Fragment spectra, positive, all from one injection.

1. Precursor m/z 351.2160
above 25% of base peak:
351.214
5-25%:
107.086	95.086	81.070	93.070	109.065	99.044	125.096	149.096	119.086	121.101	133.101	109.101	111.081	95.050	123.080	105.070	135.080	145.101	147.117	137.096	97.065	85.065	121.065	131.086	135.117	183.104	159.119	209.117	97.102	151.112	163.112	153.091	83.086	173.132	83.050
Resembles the [M+H-H2O]+ spectrum of FA 18:3;O2 (m/z 293.2111); the precursor differs by +C2H2O2. That gives C20H31O5+. Treat the relationship as a lead only. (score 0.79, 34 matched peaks). RT = 238 s.
Peak formulas, by exact mass: 351.214 C20H31O5+ precursor; 209.117 C12H17O3+; 163.112 C11H15O+; 153.091 C9H13O2+; 151.112 C10H15O+; 149.096 C10H13O+; 147.117 C11H15+; 145.101 C11H13+; 137.096 C9H13O+; 135.117 C10H15+; 131.086 C10H11+; 121.065 C8H9O+; 119.086 C9H11+; 111.081 C7H11O+; 109.101 C8H13+; 109.065 C7H9O+; 107.086 C8H11+; 105.070 C8H9+; 97.102 C7H13+; 97.065 C6H9O+; 95.086 C7H11+; 95.050 C6H7O+; 93.070 C7H9+; 85.065 C5H9O+; 83.086 C6H11+; 83.050 C5H7O+; 81.070 C6H9+

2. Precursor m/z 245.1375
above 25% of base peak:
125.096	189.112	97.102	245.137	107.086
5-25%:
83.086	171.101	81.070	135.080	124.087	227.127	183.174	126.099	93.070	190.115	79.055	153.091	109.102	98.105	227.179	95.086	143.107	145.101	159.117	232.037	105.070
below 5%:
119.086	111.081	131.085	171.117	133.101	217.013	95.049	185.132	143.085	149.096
The ion is C12H21O5+. RT = 238 s.
Peak formulas, by exact mass: 245.137 C12H21O5+ precursor; 189.112 C9H17O4+ (loss of C3H4O); 171.101 C9H15O3+ (loss of C3H6O2); 153.091 C9H13O2+ (loss of C3H8O3); 145.101 C11H13+; 143.107 C8H15O2+; 131.085 C10H11+; 119.086 C9H11+; 111.081 C7H11O+; 109.102 C8H13+; 107.086 C8H11+; 105.070 C8H9+; 97.102 C7H13+; 95.086 C7H11+; 93.070 C7H9+; 83.086 C6H11+; 81.070 C6H9+; 79.055 C6H7+

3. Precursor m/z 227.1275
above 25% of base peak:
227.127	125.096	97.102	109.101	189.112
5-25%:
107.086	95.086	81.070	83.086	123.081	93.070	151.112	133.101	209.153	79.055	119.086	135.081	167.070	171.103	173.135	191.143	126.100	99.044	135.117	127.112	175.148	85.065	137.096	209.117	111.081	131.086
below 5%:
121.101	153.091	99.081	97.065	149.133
The ion is C12H19O4+. Possibly formed in the source. RT = 238 s.
Peak formulas, by exact mass: 227.127 C12H19O4+ precursor; 209.117 C12H17O3+ (loss of H2O); 189.112 C9H17O4+ (loss of C3H2); 167.070 C9H11O3+ (loss of C3H8O); 153.091 C9H13O2+ (loss of C3H6O2); 151.112 C10H15O+ (loss of C2H4O3); 149.133 C11H17+ (loss of CH2O4); 137.096 C9H13O+ (loss of C3H6O3); 135.117 C10H15+ (loss of C2H4O4); 131.086 C10H11+ (loss of C2H8O4); 127.112 C8H15O+; 119.086 C9H11+; 111.081 C7H11O+; 109.101 C8H13+; 107.086 C8H11+; 99.081 C6H11O+; 99.044 C5H7O2+; 97.102 C7H13+; 97.065 C6H9O+; 95.086 C7H11+; 93.070 C7H9+; 85.065 C5H9O+; 83.086 C6H11+; 81.070 C6H9+; 79.055 C6H7+

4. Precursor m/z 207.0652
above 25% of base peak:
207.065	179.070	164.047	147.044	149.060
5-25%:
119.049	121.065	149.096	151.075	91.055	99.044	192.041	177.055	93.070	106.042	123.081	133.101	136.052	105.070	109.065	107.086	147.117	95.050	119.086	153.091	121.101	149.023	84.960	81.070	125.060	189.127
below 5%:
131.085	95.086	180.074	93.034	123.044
The ion is C11H11O4+. RT = 239 s.
Peak formulas, by exact mass: 207.065 C11H11O4+ precursor; 192.041 C10H8O4+•; 179.070 C10H11O3+ (loss of CO); 177.055 C10H9O3+ (loss of CH2O); 164.047 C9H8O3+•; 151.075 C9H11O2+ (loss of C2O2); 149.060 C9H9O2+ (loss of C2H2O2); 149.023 C8H5O3+ (loss of C3H6O); 147.044 C9H7O2+ (loss of C2H4O2); 136.052 C8H8O2+•; 125.060 C7H9O2+ (loss of C4H2O2); 123.044 C7H7O2+ (loss of C4H4O2); 121.065 C8H9O+ (loss of C3H2O3); 119.086 C9H11+ (loss of C2O4); 119.049 C8H7O+ (loss of C3H4O3); 109.065 C7H9O+ (loss of C4H2O3); 107.086 C8H11+ (loss of C3O4); 106.042 C7H6O+•; 105.070 C8H9+; 99.044 C5H7O2+; 95.050 C6H7O+; 93.070 C7H9+; 93.034 C6H5O+; 91.055 C7H7+

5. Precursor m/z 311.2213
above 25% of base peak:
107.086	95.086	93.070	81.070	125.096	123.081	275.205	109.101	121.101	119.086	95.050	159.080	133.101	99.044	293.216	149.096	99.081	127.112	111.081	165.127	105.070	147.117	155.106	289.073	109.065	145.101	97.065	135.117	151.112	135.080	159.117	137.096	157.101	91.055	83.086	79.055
The ion is C18H31O4+. RT = 241 s.
Peak formulas, by exact mass: 165.127 C11H17O+; 159.117 C12H15+; 159.080 C11H11O+; 157.101 C12H13+; 155.106 C9H15O2+; 151.112 C10H15O+; 149.096 C10H13O+; 147.117 C11H15+; 145.101 C11H13+; 137.096 C9H13O+; 135.117 C10H15+; 127.112 C8H15O+; 119.086 C9H11+; 111.081 C7H11O+; 109.101 C8H13+; 109.065 C7H9O+; 107.086 C8H11+; 105.070 C8H9+; 99.081 C6H11O+; 99.044 C5H7O2+; 97.065 C6H9O+; 95.086 C7H11+; 95.050 C6H7O+; 93.070 C7H9+; 91.055 C7H7+; 83.086 C6H11+; 81.070 C6H9+; 79.055 C6H7+
Possible structures for C18H30O4 [M+H]+ (probability): Sterebin A, CC(=O)C=CC1C(C)(O)C(O)C(O)C2C(C)(C)CCCC21C 5%; none of these 95%

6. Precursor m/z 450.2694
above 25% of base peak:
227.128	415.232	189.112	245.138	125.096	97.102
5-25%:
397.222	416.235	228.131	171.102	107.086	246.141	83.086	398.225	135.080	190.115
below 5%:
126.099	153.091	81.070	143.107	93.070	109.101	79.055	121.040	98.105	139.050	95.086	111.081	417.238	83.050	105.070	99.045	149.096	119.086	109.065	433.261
Best ion formula, uncertain: C21H40NO9+. RT = 243 s.
Peak formulas, by exact mass: 415.232 C21H35O8+ (loss of H2O + NH3); 397.222 C21H33O7+ (loss of 2 H2O + NH3); 245.138 C12H21O5+; 227.128 C12H19O4+; 189.112 C9H17O4+; 171.102 C9H15O3+; 153.091 C9H13O2+; 107.086 C8H11+; 97.102 C7H13+; 83.086 C6H11+; 81.070 C6H9+

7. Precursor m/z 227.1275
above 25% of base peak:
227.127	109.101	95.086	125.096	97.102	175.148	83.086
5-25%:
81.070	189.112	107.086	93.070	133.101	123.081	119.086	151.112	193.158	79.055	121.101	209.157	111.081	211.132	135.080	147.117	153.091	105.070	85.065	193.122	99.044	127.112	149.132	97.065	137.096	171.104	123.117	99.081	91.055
The ion is C12H19O4+. Possibly formed in the source. RT = 244 s.
Peak formulas, by exact mass: 227.127 C12H19O4+ precursor; 189.112 C9H17O4+ (loss of C3H2); 153.091 C9H13O2+ (loss of C3H6O2); 151.112 C10H15O+ (loss of C2H4O3); 149.132 C11H17+ (loss of CH2O4); 147.117 C11H15+ (loss of CH4O4); 137.096 C9H13O+ (loss of C3H6O3); 127.112 C8H15O+; 123.117 C9H15+; 119.086 C9H11+; 111.081 C7H11O+; 109.101 C8H13+; 107.086 C8H11+; 105.070 C8H9+; 99.081 C6H11O+; 99.044 C5H7O2+; 97.102 C7H13+; 97.065 C6H9O+; 95.086 C7H11+; 93.070 C7H9+; 91.055 C7H7+; 85.065 C5H9O+; 83.086 C6H11+; 81.070 C6H9+; 79.055 C6H7+

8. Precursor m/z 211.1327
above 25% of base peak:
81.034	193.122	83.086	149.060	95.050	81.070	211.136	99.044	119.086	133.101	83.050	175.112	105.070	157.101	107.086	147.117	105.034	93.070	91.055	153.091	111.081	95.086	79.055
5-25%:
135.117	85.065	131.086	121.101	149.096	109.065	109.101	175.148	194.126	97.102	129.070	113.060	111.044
The ion is C12H19O3+. RT = 244 s.
Peak formulas, by exact mass: 211.136 C12H19O3+ precursor; 193.122 C12H17O2+ (loss of H2O); 175.112 C12H15O+ (loss of 2 H2O); 157.101 C12H13+ (loss of 3 H2O); 153.091 C9H13O2+ (loss of C3H6O); 149.096 C10H13O+ (loss of C2H6O2); 149.060 C9H9O2+ (loss of C3H10O); 147.117 C11H15+ (loss of CH2O2 + H2O); 135.117 C10H15+ (loss of C2H4O3); 131.086 C10H11+ (loss of C2H8O3); 129.070 C10H9+ (loss of C2H10O3); 119.086 C9H11+ (loss of C3H8O3); 113.060 C6H9O2+ (loss of C6H10O); 111.081 C7H11O+; 111.044 C6H7O2+; 109.101 C8H13+; 109.065 C7H9O+; 107.086 C8H11+; 105.070 C8H9+; 105.034 C7H5O+; 99.044 C5H7O2+; 97.102 C7H13+; 95.086 C7H11+; 95.050 C6H7O+; 93.070 C7H9+; 91.055 C7H7+; 85.065 C5H9O+; 83.086 C6H11+; 83.050 C5H7O+; 81.070 C6H9+; 81.034 C5H5O+; 79.055 C6H7+

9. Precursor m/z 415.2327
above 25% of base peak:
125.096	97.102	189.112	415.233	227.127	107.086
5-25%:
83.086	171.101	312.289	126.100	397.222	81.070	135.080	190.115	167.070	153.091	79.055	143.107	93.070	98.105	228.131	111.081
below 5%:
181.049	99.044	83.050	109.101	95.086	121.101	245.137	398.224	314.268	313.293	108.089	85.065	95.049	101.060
The ion is C21H35O8+. RT = 245 s.
Peak formulas, by exact mass: 415.233 C21H35O8+ precursor; 397.222 C21H33O7+ (loss of H2O); 227.127 C12H19O4+; 189.112 C9H17O4+; 181.049 C9H9O4+; 171.101 C9H15O3+; 167.070 C9H11O3+; 153.091 C9H13O2+; 143.107 C8H15O2+; 111.081 C7H11O+; 107.086 C8H11+; 99.044 C5H7O2+; 97.102 C7H13+; 93.070 C7H9+; 83.086 C6H11+; 83.050 C5H7O+; 81.070 C6H9+; 79.055 C6H7+

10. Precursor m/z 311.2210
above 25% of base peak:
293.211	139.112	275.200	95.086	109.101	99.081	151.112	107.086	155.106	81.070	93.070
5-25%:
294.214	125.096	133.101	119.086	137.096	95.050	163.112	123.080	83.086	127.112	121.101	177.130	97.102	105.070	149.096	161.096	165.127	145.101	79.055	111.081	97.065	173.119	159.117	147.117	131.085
The ion is C18H31O4+. RT = 246 s.
Peak formulas, by exact mass: 293.211 C18H29O3+ (loss of H2O); 275.200 C18H27O2+ (loss of 2 H2O); 165.127 C11H17O+; 163.112 C11H15O+; 161.096 C11H13O+; 159.117 C12H15+; 155.106 C9H15O2+; 151.112 C10H15O+; 149.096 C10H13O+; 147.117 C11H15+; 145.101 C11H13+; 139.112 C9H15O+; 137.096 C9H13O+; 131.085 C10H11+; 127.112 C8H15O+; 119.086 C9H11+; 111.081 C7H11O+; 109.101 C8H13+; 107.086 C8H11+; 105.070 C8H9+; 99.081 C6H11O+; 97.102 C7H13+; 97.065 C6H9O+; 95.086 C7H11+; 95.050 C6H7O+; 93.070 C7H9+; 83.086 C6H11+; 81.070 C6H9+; 79.055 C6H7+

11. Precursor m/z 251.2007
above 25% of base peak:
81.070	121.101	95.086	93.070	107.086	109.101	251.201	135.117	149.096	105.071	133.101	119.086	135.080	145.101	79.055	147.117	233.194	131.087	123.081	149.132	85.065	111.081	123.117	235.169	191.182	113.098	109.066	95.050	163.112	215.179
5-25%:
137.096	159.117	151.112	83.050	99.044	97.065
The ion is C16H27O2+. RT = 247 s.
Peak formulas, by exact mass: 251.201 C16H27O2+ precursor; 235.169 C15H23O2+ (loss of CH4); 215.179 C16H23+ (loss of 2 H2O); 163.112 C11H15O+ (loss of C5H12O); 151.112 C10H15O+; 149.132 C11H17+; 149.096 C10H13O+; 147.117 C11H15+; 137.096 C9H13O+; 135.117 C10H15+; 123.117 C9H15+; 119.086 C9H11+; 111.081 C7H11O+; 109.101 C8H13+; 107.086 C8H11+; 99.044 C5H7O2+; 97.065 C6H9O+; 95.086 C7H11+; 95.050 C6H7O+; 93.070 C7H9+; 85.065 C5H9O+; 81.070 C6H9+; 79.055 C6H7+

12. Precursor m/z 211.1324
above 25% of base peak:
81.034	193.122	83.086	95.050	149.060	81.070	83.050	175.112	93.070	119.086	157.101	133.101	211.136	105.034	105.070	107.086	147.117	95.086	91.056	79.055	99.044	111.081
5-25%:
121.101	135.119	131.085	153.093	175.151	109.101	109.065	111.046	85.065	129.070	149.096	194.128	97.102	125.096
The ion is C12H19O3+. RT = 250 s.
Peak formulas, by exact mass: 193.122 C12H17O2+ (loss of H2O); 175.112 C12H15O+ (loss of 2 H2O); 157.101 C12H13+ (loss of 3 H2O); 149.096 C10H13O+ (loss of C2H6O2); 149.060 C9H9O2+ (loss of C3H10O); 147.117 C11H15+ (loss of CH2O2 + H2O); 131.085 C10H11+ (loss of C2H8O3); 129.070 C10H9+ (loss of C2H10O3); 119.086 C9H11+ (loss of C3H8O3); 111.081 C7H11O+; 109.101 C8H13+; 109.065 C7H9O+; 107.086 C8H11+; 105.070 C8H9+; 105.034 C7H5O+; 99.044 C5H7O2+; 97.102 C7H13+; 95.086 C7H11+; 95.050 C6H7O+; 93.070 C7H9+; 85.065 C5H9O+; 83.086 C6H11+; 83.050 C5H7O+; 81.070 C6H9+; 81.034 C5H5O+; 79.055 C6H7+

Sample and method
Source given for the study: environmental samples
MS platform: Q-Exactive
Preparation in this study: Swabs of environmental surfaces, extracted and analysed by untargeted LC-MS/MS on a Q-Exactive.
Setting: human habitat
Material: environmental swab
Project: MS Human Habitat Group 2
Keywords: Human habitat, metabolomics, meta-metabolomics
